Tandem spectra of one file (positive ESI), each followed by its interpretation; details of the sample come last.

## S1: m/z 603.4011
tall (> 25 %):
107.086 [C8H11+],136.040 [C7H6NO2+],145.102 [C11H13+],147.117 [C11H15+],159.117 [C12H15+],171.117 [C13H15+],213.164 [C16H21+],227.180 [C17H23+],253.196 [C19H25+],278.139 [C15H20NO4+],379.299 [C27H39O+],532.344 [C34H46NO4+ loss of H9NO3],533.346,550.354 [C34H48NO5+ loss of 2 H2O + NH3]
-> C34H55N2O7+; most likely C34H51NO7 as [M+NH4]+. No structure assigned. Class: Steroids and steroid derivatives. Retention time: 299 s.
Ranked candidates for C34H51NO7 [M+NH4]+: Cc1ccc(OC(=O)C(C)CCCC(C)C2CCC3C4C(O)CC5CC(O)CCC5(C)C4CC(O)C23C)c([N+](=O)[O-])c1 (in silico) (8%); CC(CCCC(C)C1CCC2C3C(O)CC4CC(O)CCC4(C)C3CC(O)C12C)C(=O)Nc1ccc(O)c(C(=O)O)c1 (in silico) (3%); not listed (89%)

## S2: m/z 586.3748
tall (> 25 %):
81.070 [C6H9+],136.040 [C7H6NO2+],145.102 [C11H13+],159.117 [C12H15+],171.117 [C13H15+],173.133 [C13H17+],199.149 [C15H19+],213.164 [C16H21+],227.180 [C17H23+],241.195 [C18H25+],253.195 [C19H25+],278.139 [C15H20NO4+],379.300 [C27H39O+],532.344 [C34H46NO4+ loss of 3 H2O]
-> C34H52NO7+; most likely C34H51NO7 as [M+H]+. No structure assigned. Class: Steroids and steroid derivatives. Retention time: 299 s.

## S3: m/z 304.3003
tall (> 25 %):
91.054 [C7H7+],212.238 [C14H30N+ loss of C7H8],304.300 [C21H38N+ precursor]
medium (5–25 %):
58.066 [C3H8N+]
short (≤ 5 %):
90.977,91.888,91.891,92.058,95.049,151.112,171.972,213.241
-> Composition C21H38N+; not identified further. Class: Benzene and substituted derivatives. Retention time: 299 s.

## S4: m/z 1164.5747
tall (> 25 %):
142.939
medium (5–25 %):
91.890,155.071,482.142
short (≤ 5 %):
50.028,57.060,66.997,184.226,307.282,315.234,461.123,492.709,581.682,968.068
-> Unassigned. Retention time: 307 s.

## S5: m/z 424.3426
tall (> 25 %):
85.029 [C4H5O2+],424.342 [C25H46NO4+ precursor]
medium (5–25 %):
60.081 [C3H10N+],69.070 [C5H9+],83.086 [C6H11+]
short (≤ 5 %):
55.055,57.034,81.070,86.032,90.977,95.086,97.101,109.101,144.102
-> Composition C25H46NO4+; not identified further. Class: Fatty Acyls. Retention time: 310 s.

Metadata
Source: Homo sapiens
Mass spectrometer: Q Exactive
Preparation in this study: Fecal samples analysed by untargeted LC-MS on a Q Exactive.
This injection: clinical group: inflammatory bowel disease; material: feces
Title: IBD Stool Samples Metabolomics
